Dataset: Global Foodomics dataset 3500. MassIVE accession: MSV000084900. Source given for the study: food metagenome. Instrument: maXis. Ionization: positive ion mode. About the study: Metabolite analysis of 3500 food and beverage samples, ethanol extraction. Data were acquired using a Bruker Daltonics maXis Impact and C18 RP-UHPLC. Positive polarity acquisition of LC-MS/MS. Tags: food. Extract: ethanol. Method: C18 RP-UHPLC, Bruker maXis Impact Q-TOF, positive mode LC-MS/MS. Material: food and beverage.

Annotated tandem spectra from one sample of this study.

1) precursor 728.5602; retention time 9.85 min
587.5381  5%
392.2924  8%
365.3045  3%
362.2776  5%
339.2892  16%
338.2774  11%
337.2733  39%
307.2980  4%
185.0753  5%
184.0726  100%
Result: The ion is C41H79NO7P+.

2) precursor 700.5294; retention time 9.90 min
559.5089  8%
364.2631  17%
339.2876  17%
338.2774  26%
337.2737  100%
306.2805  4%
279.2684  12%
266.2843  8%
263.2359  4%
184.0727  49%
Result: The ion is C39H75NO7P+.

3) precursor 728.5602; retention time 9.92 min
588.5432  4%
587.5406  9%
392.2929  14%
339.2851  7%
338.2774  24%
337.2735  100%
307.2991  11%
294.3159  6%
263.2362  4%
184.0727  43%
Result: The ion is C41H79NO7P+.

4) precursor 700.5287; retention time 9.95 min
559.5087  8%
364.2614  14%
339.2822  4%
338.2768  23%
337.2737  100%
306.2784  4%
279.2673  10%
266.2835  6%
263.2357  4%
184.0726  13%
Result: The ion is C39H75NO7P+.

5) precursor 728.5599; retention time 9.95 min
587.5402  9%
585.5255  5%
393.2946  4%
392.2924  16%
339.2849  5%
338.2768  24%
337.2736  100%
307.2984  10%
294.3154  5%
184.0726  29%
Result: The ion is C41H79NO7P+.

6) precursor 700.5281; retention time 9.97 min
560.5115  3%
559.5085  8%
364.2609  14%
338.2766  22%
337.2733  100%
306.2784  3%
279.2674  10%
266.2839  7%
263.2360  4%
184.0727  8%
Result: The ion is C39H75NO7P+. Class: Glycerophospholipids.

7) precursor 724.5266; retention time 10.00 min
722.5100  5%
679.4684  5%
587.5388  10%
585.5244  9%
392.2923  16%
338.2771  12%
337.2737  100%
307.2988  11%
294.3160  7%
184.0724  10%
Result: Lipid PE O-36:5 (C41H74NO7P, [M+H]+); chains and positions are not fixed.

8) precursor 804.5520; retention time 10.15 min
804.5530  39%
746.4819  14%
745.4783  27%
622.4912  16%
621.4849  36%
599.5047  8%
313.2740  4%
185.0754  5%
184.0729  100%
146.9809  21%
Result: The ion is C44H80NNaO8P+.

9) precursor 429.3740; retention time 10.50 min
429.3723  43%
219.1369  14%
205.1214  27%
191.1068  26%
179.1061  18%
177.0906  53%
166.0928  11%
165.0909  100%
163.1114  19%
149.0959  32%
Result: The ion is C29H49O2+.
Possible structures (probability): Cc1c(C)c2c(c(C)c1O)C=CC(C)(CCCC(C)CCCC(C)CCCC(C)C)O2 as [M+H]+: 0.12; Tocopherylquinone, CC1=C(C)C(=O)C(CCC(C)(O)CCCC(C)CCCC(C)CCCC(C)C)=C(C)C1=O as [M+H-H2O]+: 0.09; Cc1c(C)c2c(c(C)c1O)CCC(C)(CCCC(C)CCCC(C)CCCC(C)(C)O)O2 as [M+H-H2O]+: 0.04; 13-hydroxy-alpha-tocopherol, Cc1c(C)c2c(c(C)c1O)CCC(C)(CCCC(C)CCCC(C)CCCC(C)CO)O2 as [M+H-H2O]+: 0.03; none of these: 0.72

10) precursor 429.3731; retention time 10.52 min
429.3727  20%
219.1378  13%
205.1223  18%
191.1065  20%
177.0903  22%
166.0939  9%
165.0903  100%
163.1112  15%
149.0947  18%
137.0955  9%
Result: The ion is C29H49O2+. Class: Prenol lipids.

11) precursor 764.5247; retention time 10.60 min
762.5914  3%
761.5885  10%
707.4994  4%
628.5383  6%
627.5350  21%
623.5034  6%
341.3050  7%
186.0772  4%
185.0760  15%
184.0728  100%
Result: The ion is C43H75NO8P+.

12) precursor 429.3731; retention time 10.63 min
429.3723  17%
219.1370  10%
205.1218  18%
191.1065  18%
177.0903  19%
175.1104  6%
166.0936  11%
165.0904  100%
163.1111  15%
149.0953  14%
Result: The ion is C29H49O2+.
Possible structures (probability): Cc1c(C)c2c(c(C)c1O)C=CC(C)(CCCC(C)CCCC(C)CCCC(C)C)O2 as [M+H]+: 0.12; Tocopherylquinone, CC1=C(C)C(=O)C(CCC(C)(O)CCCC(C)CCCC(C)CCCC(C)C)=C(C)C1=O as [M+H-H2O]+: 0.09; Cc1c(C)c2c(c(C)c1O)CCC(C)(CCCC(C)CCCC(C)CCCC(C)(C)O)O2 as [M+H-H2O]+: 0.04; 13-hydroxy-alpha-tocopherol, Cc1c(C)c2c(c(C)c1O)CCC(C)(CCCC(C)CCCC(C)CCCC(C)CO)O2 as [M+H-H2O]+: 0.03; none of these: 0.72

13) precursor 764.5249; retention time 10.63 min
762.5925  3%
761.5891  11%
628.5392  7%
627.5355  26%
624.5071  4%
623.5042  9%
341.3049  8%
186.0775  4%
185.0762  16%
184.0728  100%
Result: The ion is C43H75NO8P+. Class: Glycerophospholipids.

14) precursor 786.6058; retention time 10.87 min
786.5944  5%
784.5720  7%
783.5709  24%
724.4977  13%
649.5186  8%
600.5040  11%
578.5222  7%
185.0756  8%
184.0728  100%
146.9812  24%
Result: The ion is C44H85NO8P+.

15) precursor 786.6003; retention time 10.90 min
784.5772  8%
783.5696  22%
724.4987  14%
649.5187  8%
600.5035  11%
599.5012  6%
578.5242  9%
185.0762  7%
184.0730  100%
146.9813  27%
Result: The ion is C44H85NO8P+.

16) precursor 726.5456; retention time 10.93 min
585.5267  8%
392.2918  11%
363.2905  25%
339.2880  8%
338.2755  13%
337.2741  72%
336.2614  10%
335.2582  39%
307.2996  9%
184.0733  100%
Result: The ion is C41H77NO7P+.

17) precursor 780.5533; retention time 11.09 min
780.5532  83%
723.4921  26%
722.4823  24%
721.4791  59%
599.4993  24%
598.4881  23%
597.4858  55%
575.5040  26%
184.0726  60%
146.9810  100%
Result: The ion is C42H80NNaO8P+. Class: Glycerophospholipids.

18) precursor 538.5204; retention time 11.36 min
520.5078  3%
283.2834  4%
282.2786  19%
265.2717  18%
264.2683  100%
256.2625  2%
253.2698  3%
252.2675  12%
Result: Fragments are those of a ceramide. Mass fits Cer 18:1;O2/16:0, C34H67NO3, as [M+H]+.

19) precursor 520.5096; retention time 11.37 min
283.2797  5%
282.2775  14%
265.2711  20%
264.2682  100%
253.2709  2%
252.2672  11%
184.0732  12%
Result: ceramide; Cer 18:1;O2/16:0; C34H67NO3; [M+H-H2O]+.

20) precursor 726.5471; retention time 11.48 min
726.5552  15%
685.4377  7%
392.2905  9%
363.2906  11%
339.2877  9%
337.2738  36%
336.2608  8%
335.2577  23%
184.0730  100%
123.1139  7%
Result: The ion is C41H77NO7P+.

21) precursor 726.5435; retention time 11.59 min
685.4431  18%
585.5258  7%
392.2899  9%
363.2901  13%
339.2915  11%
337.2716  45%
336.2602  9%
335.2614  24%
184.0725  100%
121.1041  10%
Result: The ion is C41H77NO7P+.

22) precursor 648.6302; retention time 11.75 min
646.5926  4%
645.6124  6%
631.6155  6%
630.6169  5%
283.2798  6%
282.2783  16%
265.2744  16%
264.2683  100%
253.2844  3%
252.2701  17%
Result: Lipid: Cer 18:1;O2/24:1 (C42H81NO3, [M+H]+).

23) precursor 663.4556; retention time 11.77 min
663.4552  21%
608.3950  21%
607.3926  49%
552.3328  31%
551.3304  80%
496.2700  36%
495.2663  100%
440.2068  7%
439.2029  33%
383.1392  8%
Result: Level 2: Tris(2,4-di-tert-butylphenyl)phosphate | C42H63O4P | [M+H]+ | CC(C)(C)c1ccc(OP(=O)(Oc2ccc(C(C)(C)C)cc2C(C)(C)C)Oc2ccc(C(C)(C)C)cc2C(C)(C)C)c(C(C)(C)C)c1

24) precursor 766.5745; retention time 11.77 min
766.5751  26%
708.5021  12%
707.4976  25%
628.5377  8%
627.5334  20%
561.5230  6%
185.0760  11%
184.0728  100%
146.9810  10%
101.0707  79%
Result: The ion is C44H81NO7P+.

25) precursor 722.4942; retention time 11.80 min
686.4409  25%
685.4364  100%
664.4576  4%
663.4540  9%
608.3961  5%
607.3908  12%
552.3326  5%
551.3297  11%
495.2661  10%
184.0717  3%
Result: No confident match or formula.

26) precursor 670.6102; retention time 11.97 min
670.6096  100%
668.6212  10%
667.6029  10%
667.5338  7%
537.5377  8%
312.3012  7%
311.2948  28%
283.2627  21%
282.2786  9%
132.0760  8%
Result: Lipid Cer 42:2;O2 (C42H81NO3, [M+Na]+); chains and positions are not fixed. This ion alone may not settle the call.

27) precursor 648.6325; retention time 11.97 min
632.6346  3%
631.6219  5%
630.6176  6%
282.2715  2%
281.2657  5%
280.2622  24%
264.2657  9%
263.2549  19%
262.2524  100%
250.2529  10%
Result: C42H82NO3+; most likely C42H81NO3 as [M+H]+. No structure assigned.

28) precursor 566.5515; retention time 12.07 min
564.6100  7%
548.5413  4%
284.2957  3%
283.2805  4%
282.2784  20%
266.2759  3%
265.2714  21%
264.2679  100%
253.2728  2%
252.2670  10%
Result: ceramide; Cer 18:1;O2/18:0; C36H71NO3; [M+H]+. Double-bond positions are not determined.

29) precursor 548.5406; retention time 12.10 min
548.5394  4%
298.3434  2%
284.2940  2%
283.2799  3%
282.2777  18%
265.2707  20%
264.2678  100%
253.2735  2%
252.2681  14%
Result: ceramide; Cer 18:1;O2/18:0; C36H71NO3; [M+H-H2O]+.

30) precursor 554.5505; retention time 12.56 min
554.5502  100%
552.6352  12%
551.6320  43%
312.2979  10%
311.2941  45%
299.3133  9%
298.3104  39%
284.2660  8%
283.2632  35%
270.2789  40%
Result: The ion is C35H72NO3+.

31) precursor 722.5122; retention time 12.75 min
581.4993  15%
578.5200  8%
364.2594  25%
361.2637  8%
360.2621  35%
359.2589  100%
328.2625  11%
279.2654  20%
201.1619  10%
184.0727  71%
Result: The ion is C41H73NO7P+.

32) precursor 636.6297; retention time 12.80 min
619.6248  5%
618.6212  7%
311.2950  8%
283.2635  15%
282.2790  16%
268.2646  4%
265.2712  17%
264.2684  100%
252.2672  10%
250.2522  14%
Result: ceramide; Cer 18:1;O2/23:0; C41H81NO3; [M+H]+.

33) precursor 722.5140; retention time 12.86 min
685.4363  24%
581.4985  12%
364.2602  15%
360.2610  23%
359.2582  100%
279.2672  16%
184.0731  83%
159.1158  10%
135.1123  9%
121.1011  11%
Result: The ion is C41H73NO7P+.

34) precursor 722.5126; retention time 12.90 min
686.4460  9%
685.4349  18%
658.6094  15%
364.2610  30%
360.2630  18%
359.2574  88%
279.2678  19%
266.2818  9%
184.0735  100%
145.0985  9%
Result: The ion is C41H73NO7P+.

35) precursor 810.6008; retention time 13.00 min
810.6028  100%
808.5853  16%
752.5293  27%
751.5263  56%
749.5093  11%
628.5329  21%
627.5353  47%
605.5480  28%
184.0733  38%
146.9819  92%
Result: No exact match. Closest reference: PC 34:1 ([M+Na]+ 782.5670), shifted by +28.0313 (+C2H4). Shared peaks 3, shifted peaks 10. So [M+Na]+ of C44H86NO8P. Suggests C2H4 more (chain two carbons longer, or two methyls). The link is tentative.

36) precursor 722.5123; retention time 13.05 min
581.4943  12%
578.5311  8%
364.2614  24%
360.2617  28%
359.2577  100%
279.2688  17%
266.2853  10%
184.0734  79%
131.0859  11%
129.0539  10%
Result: The ion is C41H73NO7P+. Class: Glycerophospholipids.

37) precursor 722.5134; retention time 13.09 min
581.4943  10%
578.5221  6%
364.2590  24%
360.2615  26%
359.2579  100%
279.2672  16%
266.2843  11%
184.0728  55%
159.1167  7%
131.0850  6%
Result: The ion is C41H73NO7P+.
